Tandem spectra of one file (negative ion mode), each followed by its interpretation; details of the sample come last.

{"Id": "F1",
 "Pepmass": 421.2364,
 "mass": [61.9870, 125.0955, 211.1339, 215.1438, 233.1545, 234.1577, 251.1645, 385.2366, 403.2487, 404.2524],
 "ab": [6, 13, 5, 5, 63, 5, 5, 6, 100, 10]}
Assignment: Unknown. CE 27.5.

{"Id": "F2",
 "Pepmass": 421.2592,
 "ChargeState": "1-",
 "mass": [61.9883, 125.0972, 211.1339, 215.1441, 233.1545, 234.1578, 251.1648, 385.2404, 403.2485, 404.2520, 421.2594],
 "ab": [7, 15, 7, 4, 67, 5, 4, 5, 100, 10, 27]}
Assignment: Ion C24H37O6-, likely [M-H]- of C24H38O6; structure open. Confidence 0.95. CE 27.5.
Fragment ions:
- m/z 125.0972 C8H13O-
- m/z 211.1339 C12H19O3-
- m/z 215.1441 C15H19O-
- m/z 233.1545 C15H21O2- (C9H16O4 lost)
- m/z 251.1648 C15H23O3- (C9H14O3 lost)
- m/z 403.2485 C24H35O5- (H2O lost)
- m/z 421.2594 precursor

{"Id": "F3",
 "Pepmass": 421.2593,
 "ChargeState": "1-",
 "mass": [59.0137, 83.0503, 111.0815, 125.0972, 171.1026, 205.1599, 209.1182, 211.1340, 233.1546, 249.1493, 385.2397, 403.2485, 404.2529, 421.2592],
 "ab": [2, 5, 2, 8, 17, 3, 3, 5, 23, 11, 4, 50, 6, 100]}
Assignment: The ion is C24H37O6-. Confidence 1.00. CE 27.5.
Fragment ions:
- m/z 59.0137 C2H3O2-
- m/z 83.0503 C5H7O-
- m/z 111.0815 C7H11O-
- m/z 125.0972 C8H13O-
- m/z 171.1026 C9H15O3-
- m/z 205.1599 C14H21O-
- m/z 209.1182 C12H17O3-
- m/z 211.1340 C12H19O3-
- m/z 233.1546 C15H21O2- (C9H16O4 lost)
- m/z 249.1493 C15H21O3- (C9H16O3 lost)
- m/z 385.2397 C24H33O4- (2 H2O lost)
- m/z 403.2485 C24H35O5- (H2O lost)
- m/z 421.2592 precursor

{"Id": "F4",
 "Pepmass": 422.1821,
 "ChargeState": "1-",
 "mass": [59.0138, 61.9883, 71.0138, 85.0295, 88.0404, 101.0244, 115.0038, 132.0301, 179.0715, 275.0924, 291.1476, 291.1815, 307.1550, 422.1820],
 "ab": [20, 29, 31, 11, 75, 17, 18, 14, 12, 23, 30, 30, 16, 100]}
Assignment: Ion formula probably C21H28NO8-. Confidence 0.82. CE 27.5.
Fragment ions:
- m/z 59.0138 C2H3O2-
- m/z 71.0138 C3H3O2-
- m/z 85.0295 C4H5O2-
- m/z 88.0404 C3H6NO2-
- m/z 101.0244 C4H5O3-
- m/z 115.0038 C4H3O4-
- m/z 132.0301 C4H6NO4-
- m/z 179.0715 C10H11O3-
- m/z 275.0924 C15H15O5- (C6H13NO3 lost)
- m/z 291.1476 C16H21NO4-•
- m/z 307.1550 C17H23O5- (C4H5NO3 lost)
- m/z 422.1820 precursor

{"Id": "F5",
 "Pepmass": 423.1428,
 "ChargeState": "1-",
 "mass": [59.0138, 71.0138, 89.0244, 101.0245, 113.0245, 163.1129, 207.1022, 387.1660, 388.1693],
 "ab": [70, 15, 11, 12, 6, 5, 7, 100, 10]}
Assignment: Ion C18H28ClO9-, likely [M+Cl]- of C18H28O9; structure open. Confidence 0.93. CE 27.5.
Possible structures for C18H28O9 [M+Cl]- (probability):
- 12:4+3O fatty acyl hexoside, O=C(O)CC1CCC(=O)C1CC=CCCOC1OC(CO)C(O)C(O)C1O, p=0.12
- CC=CC(CC1C(=O)CCC1CC(=O)O)OC1OC(CO)C(O)C(O)C1O, p=0.06
- none of these, p=0.82
Fragment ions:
- m/z 59.0138 C2H3O2-
- m/z 71.0138 C3H3O2-
- m/z 89.0244 C3H5O3-
- m/z 101.0245 C4H5O3-
- m/z 113.0245 C5H5O3-
- m/z 163.1129 C11H15O-
- m/z 207.1022 C12H15O3-
- m/z 387.1660 C18H27O9- (HCl lost)

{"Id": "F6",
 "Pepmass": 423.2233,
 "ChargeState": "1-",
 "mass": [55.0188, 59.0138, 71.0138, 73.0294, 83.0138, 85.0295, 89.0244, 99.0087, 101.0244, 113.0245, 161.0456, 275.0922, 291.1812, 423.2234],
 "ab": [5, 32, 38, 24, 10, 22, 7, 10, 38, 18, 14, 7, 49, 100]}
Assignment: The ion is C19H35O10-. Class: Fatty Acyls. Confidence 1.00. CE 27.5.
Fragment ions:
- m/z 55.0188 C3H3O-
- m/z 59.0138 C2H3O2-
- m/z 71.0138 C3H3O2-
- m/z 73.0294 C3H5O2-
- m/z 83.0138 C4H3O2-
- m/z 85.0295 C4H5O2-
- m/z 89.0244 C3H5O3-
- m/z 99.0087 C4H3O3-
- m/z 101.0244 C4H5O3-
- m/z 113.0245 C5H5O3-
- m/z 161.0456 C6H9O5-
- m/z 291.1812 C14H27O6- (C5H8O4 lost)
- m/z 423.2234 precursor

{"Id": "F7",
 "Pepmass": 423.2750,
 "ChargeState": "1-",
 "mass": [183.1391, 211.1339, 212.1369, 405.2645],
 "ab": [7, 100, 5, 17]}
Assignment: The ion is C24H39O6-. Confidence 1.00. CE 27.5.
Fragment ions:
- m/z 183.1391 C11H19O2-
- m/z 211.1339 C12H19O3-
- m/z 405.2645 C24H37O5- (H2O lost)

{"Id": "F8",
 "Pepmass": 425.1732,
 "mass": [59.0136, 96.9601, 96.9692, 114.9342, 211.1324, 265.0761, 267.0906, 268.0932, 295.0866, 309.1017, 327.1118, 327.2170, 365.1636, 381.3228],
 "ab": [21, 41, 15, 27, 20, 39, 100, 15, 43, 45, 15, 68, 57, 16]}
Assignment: No annotation. CE 27.5.

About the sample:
Source given for the study: Rostellularia procumbens
Acquired on: Q Exactive
Title: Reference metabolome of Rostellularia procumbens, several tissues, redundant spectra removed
